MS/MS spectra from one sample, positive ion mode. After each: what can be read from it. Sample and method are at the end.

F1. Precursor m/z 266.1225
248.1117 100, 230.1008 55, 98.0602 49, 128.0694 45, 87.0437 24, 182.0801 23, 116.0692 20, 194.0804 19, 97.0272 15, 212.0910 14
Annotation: Likely formula C10H19NO7 ([M+H]+, ion C10H20NO7+). Likely class: Carboxylic acids and derivatives. tR 0.3 min.
Ranked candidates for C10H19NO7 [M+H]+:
- 30% 1-[(3-carboxypropyl)amino]-1-deoxy-fructofuranose, O=C(O)CCCNCC1(O)OC(CO)C(O)C1O
- 9% O=C(O)CCCNCC1(O)OCC(O)C(O)C1O
- 6% O=C(O)CCCNC1C(O)OC(CO)C(O)C1O
- 4% O=C(O)CCCNCC(=O)C(O)C(O)C(O)CO
- 3% O=C(O)CCCNCC1OC(O)(CO)C(O)C1O
- 48% none of these

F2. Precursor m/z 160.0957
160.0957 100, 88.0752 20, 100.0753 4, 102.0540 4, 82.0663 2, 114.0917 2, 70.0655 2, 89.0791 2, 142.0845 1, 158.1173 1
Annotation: Composition C7H14NO3+; not identified further. tR 0.3 min.

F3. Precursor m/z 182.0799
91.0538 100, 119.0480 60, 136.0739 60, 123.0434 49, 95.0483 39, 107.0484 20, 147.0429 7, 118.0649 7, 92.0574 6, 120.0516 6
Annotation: [M+H]+, C9H11NO3, C(=O)(O)C(N)Cc1ccc(O)cc1, Tyrosine [level 2] No standard was run, so an isomer is possible. tR 0.4 min.

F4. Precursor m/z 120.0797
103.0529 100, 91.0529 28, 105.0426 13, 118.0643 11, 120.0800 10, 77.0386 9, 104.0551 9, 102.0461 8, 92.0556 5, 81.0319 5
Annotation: Composition C8H10N+; not identified further. tR 0.5 min.

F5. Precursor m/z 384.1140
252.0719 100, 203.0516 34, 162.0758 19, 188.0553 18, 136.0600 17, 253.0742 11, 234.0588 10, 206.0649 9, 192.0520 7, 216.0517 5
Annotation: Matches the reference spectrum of S-N6-succinyladenosine. Formula C14H17N5O8, ion [M+H]+, structure O=C(O)CC(Nc1ncnc2c1ncn2C1OC(CO)C(O)C1O)C(=O)O. tR 0.7 min.

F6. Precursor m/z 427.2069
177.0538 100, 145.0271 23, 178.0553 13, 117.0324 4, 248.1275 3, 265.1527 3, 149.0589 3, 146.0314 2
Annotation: Likely formula C20H30N2O8 ([M+H]+, ion C20H31N2O8+). Likely class: Cinnamic acids and derivatives. tR 0.8 min.
Ranked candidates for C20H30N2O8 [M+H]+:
- 21% COc1cc(C=CC(=O)NCCCCNCC(=O)C(O)C(O)C(O)CO)ccc1O (in silico)
- 79% none of these

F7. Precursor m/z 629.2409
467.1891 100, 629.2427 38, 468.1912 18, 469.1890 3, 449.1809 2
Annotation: Likely formula C27H42O15 ([M+Na]+, ion C27H42NaO15+). tR 0.8 min.

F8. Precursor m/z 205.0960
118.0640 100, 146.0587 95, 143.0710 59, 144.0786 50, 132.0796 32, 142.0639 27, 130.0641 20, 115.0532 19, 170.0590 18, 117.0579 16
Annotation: Tryptophan, C11H12N2O2, [M+H]+, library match (level 2). SMILES NC(Cc1c[nH]c2ccccc12)C(=O)O. tR 1.0 min.

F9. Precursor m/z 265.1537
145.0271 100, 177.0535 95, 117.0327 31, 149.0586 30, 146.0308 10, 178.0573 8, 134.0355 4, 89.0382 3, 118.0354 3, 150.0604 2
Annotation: Neutral formula C14H20N2O3 ([M+H]+); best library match Feruloylputrescine, SMILES COc1cc(C=CC(=O)NCCCCN)ccc1O. A positional isomer or stereoisomer could give the same spectrum. tR 1.1 min.

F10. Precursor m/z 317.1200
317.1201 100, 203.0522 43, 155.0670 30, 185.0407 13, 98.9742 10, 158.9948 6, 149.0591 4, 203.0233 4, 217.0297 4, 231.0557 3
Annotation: Fragments: 185.0407 C6H10NaO5+, 155.0670 C6H12NaO3+. Likely formula C12H22O8 ([M+Na]+, ion C12H22NaO8+). tR 1.3 min.

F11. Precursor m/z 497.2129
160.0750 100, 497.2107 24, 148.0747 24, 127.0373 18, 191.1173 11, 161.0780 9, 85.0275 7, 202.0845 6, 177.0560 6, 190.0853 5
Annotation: Assigned ions: 160.0750 C10H10NO+, 148.0747 C9H10NO+, 127.0373 C6H7O3+. Likely formula C23H32N2O10 ([M+H]+, ion C23H33N2O10+). tR 1.5 min.
Ranked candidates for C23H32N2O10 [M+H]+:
- 18% CNCCc1c[nH]c2ccc(OC3OC(COC(=O)CC(C)(O)CC(=O)O)C(O)C(O)C3O)cc12 (in silico)
- 82% none of these

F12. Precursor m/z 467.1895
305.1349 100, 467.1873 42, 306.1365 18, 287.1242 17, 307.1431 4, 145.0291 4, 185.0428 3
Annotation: Likely formula C21H32O10 ([M+Na]+, ion C21H32NaO10+). tR 1.6 min.

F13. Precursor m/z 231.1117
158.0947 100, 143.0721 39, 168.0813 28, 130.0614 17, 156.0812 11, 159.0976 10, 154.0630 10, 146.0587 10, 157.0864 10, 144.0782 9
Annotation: The precursor loses C2H5NO2 (glycine) to 156.0812. [M+H]+ of Tetrahydroharman-3-carboxylic acid (C13H14N2O2); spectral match. CC1NC(C(=O)O)Cc2c1[nH]c1ccccc21. tR 2.0 min.

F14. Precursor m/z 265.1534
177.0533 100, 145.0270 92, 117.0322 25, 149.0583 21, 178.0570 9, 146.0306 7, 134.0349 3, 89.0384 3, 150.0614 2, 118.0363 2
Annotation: Neutral formula C14H20N2O3 ([M+H]+); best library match Feruloylputrescine, SMILES COc1cc(C=CC(=O)NCCCCN)ccc1O. Belongs to Cinnamic acids and derivatives. tR 2.0 min.

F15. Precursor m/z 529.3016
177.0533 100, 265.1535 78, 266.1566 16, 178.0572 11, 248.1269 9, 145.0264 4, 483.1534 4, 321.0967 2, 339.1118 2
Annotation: Composition C28H41N4O6+; not identified further. Likely class: Cinnamic acids and derivatives. tR 2.0 min.

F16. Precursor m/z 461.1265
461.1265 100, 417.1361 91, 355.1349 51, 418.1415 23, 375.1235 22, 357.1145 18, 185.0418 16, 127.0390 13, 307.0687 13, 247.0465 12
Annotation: Likely formula C17H26O13 ([M+Na]+, ion C17H26NaO13+). tR 2.8 min.

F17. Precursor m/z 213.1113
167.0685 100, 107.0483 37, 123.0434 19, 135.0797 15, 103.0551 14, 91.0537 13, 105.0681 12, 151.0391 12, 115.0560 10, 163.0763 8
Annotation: Fragments: 167.0685 C9H11O3+, 107.0483 C7H7O+. Likely formula C11H16O4 ([M+H]+, ion C11H17O4+). Likely class: Phenols. tR 2.9 min.

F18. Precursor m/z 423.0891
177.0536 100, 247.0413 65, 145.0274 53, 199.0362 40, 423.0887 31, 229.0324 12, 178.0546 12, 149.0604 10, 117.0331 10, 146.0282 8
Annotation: Assigned ions: 177.0536 C10H9O3+, 145.0274 C9H5O2+, 117.0331 C8H5O+. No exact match. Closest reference: 4-Feruloylquinic acid, COc1cc(C=CC(=O)OC2C(O)CC(O)(C(=O)O)CC2O)ccc1O ([M+Na]+ 391.1000), shifted by +31.9898 (+O2). Formula C17H20O11, [M+Na]+. The scaffold is a hypothesis. tR 3.0 min.

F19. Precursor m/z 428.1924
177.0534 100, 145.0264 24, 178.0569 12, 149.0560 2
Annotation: Assigned ions: 177.0534 C10H9O3+, 145.0264 C9H5O2+. Composition C20H30NO9+; not identified further. tR 3.0 min.

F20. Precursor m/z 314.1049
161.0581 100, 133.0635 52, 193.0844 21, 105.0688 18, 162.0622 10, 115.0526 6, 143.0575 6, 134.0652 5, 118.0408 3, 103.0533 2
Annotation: Composition C14H20NO5S+; not identified further. tR 3.1 min.

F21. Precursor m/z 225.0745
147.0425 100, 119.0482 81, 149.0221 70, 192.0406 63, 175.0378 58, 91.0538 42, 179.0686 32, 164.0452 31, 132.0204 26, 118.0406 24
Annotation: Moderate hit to Sinapic acid, COc1cc(C=CC(=O)O)cc(OC)c1O; C11H12O5 as [M+H]+. The formula is firmer than the structure. tR 3.2 min.

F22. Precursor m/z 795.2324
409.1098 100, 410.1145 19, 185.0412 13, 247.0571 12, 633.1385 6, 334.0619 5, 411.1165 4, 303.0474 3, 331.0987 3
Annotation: Peaks explained: 633.1385 C27H30NaO16+, 185.0412 C6H10NaO5+. Composition C34H44NaO20+; not identified further. tR 3.2 min.

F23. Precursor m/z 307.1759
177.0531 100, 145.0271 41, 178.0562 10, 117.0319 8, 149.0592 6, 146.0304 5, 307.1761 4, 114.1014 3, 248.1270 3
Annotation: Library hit: Feruloyl agmatine; C15H22N4O3; [M+H]+; COc1cc(C=CC(=O)NCCCCN=C(N)N)ccc1O. Belongs to Phenylpropanoids and polyketides > Cinnamic acids and derivatives. tR 3.2 min.

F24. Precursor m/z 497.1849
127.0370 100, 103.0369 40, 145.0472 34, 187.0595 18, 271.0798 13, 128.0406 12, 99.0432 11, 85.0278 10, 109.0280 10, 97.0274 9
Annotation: Fragments: 187.0595 C8H11O5+, 145.0472 C6H9O4+, 127.0370 C6H7O3+, 103.0369 C4H7O3+. Composition C20H33O14+; not identified further. Likely class: Saccharolipids. tR 3.3 min.

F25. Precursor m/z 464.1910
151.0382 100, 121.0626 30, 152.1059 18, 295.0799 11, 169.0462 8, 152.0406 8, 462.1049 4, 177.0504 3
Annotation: Not annotated. tR 3.3 min.

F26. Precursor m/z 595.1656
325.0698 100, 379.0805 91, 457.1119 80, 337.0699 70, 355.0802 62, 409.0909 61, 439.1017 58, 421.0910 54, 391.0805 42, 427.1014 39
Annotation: Peaks explained: 409.0909 C15H21O13+, 355.0802 C19H15O7+, 337.0699 C19H13O6+, 325.0698 C18H13O6+. Vicenin 2, C27H30O15, [M+H]+, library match (level 2). SMILES O=c1cc(-c2ccc(O)cc2)oc2c(C3OC(CO)C(O)C(O)C3O)c(O)c(C3OC(CO)C(O)C(O)C3O)c(O)c12 The spectrum does not separate it from 5,7-dihydroxy-3-(4-hydroxyphenyl)-6,8-bis[3,4,5-trihydroxy-6-(hydroxymethyl)oxan-2-yl]chromen-4-one (O=c1c(-c2ccc(O)cc2)coc2c(C3OC(CO)C(O)C(O)C3O)c(O)c(C3OC(CO)C(O)C(O)C3O)c(O)c12). tR 3.4 min.

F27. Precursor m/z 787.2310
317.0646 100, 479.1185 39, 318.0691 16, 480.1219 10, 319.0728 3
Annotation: Composition C34H43O21+; not identified further. Likely class: Flavonoids. tR 3.4 min.
Ranked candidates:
- 12% COc1cc(-c2oc3cc(OC4OC(COC5OC(C)C(O)C(O)C5O)C(O)C(O)C4O)cc(O)c3c(=O)c2OC2OC(CO)C(O)C(O)C2O)ccc1O as [M+H]+
- 8% COc1cc(-c2oc3cc(OC4OC(CO)C(O)C(O)C4O)cc(O)c3c(=O)c2OC2OC(COC3OC(C)C(O)C(O)C3O)C(O)C(O)C2O)ccc1O as [M+H]+
- 7% COc1ccc(-c2oc3cc(OC4OC(CO)C(O)C(O)C4O)cc(O)c3c(=O)c2OC2OC(COC3OC(C)C(O)C(O)C3O)C(O)C(O)C2O)cc1O as [M+H]+
- 7% COc1cc(-c2[o+]c3cc(O)cc(OC4OC(CO)C(O)C(O)C4O)c3cc2OC2OC(COC3OC(C)C(O)C(O)C3O)C(O)C(O)C2O)cc(O)c1O as [M]+
- 66% none of these

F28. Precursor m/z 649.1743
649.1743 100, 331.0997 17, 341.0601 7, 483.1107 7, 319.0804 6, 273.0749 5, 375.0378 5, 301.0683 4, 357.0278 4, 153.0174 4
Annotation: Likely formula C28H34O16 ([M+Na]+, ion C28H34NaO16+). Likely class: Flavonoids. Another ion of the same compound would help confirm this. tR 3.4 min.

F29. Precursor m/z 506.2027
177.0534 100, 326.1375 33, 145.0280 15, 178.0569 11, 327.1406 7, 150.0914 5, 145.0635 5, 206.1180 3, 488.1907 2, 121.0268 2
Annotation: Fragments: 326.1375 C19H20NO4+, 177.0534 C10H9O3+, 145.0280 C9H5O2+. Likely formula C25H31NO10 ([M+H]+, ion C25H32NO10+). Likely class: Fatty Acyls. tR 3.5 min.

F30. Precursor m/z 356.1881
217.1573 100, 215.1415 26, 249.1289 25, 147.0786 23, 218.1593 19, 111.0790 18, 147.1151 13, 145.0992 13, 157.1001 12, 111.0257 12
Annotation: Composition C18H30NO4S+; not identified further. tR 3.6 min.

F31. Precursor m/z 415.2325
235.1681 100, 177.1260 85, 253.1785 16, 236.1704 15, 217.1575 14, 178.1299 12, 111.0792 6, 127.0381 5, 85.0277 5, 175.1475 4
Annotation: Fragment formulas: 235.1681 C15H23O2+, 177.1260 C12H17O+. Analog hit: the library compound | CC(=O)CCC1=C(C)C(OC2OC(CO)C(O)C(O)C2O)C(O)CC1(C)C | [M+H]+ | delta +26.0157 | +C2H2. Likely C21H34O8, observed as [M+H]+. The scaffold is a hypothesis. tR 3.7 min.

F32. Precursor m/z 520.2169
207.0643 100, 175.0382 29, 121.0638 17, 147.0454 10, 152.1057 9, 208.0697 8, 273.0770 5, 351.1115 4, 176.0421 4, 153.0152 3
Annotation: Fragment formulas: 207.0643 C11H11O4+, 175.0382 C10H7O3+, 152.1057 C9H14NO+, 121.0638 C8H9O+. Composition C26H34NO10+; not identified further. Likely class: Cinnamic acids and derivatives. tR 3.7 min.

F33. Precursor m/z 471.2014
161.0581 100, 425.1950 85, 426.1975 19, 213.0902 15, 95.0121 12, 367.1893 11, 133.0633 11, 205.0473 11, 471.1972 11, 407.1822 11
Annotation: Level 3: C26H30O8 | [M+H]+ | Limonin or isomer | CC1(C)OC2CC(=O)OCC23C1CC(=O)C1(C)C3CCC2(C)C(c3ccoc3)OC(=O)C3OC321. tR 3.8 min.

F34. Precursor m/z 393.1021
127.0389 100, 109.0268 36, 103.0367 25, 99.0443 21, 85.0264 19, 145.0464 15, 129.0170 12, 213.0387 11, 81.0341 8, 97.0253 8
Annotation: Composition C15H21O12+; not identified further. tR 3.8 min.

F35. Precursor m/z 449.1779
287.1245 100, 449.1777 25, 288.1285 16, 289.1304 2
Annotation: Likely formula C21H30O9 ([M+Na]+, ion C21H30NaO9+). tR 3.8 min.

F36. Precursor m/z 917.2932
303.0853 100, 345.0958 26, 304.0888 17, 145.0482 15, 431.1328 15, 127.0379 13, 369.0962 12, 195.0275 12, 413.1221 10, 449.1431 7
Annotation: Main product ions: 369.0962 C20H17O7+, 345.0958 C18H17O7+, 303.0853 C16H15O6+, 195.0275 C9H7O5+, 145.0482 C6H9O4+, 127.0379 C6H7O3+. Composition C40H53O24+; not identified further. tR 3.9 min.

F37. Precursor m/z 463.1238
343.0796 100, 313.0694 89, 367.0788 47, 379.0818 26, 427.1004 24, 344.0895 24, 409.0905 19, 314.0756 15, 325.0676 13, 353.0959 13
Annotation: Fragments: 379.0818 C21H15O7+, 367.0788 C20H15O7+, 343.0796 C18H15O7+, 313.0694 C17H13O6+. Tentative: Isoscoparin (C22H22O11, [M+H]+), COc1cc(-c2cc(=O)c3c(O)c(C4OC(CO)C(O)C(O)C4O)c(O)cc3o2)ccc1O, or a close isomer. The spectrum does not separate it from Swertiajaponin (COc1cc2oc(-c3ccc(O)c(O)c3)cc(=O)c2c(O)c1C1OC(CO)C(O)C(O)C1O). tR 3.9 min.

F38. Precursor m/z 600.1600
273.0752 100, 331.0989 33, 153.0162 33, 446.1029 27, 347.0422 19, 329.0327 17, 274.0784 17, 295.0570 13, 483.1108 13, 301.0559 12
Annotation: No annotation. tR 4.0 min.

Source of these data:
Source given for the study: food metagenome
Acquired on: maXis
Material: Orange_raw
Study: Qemistree Food data set with inputs
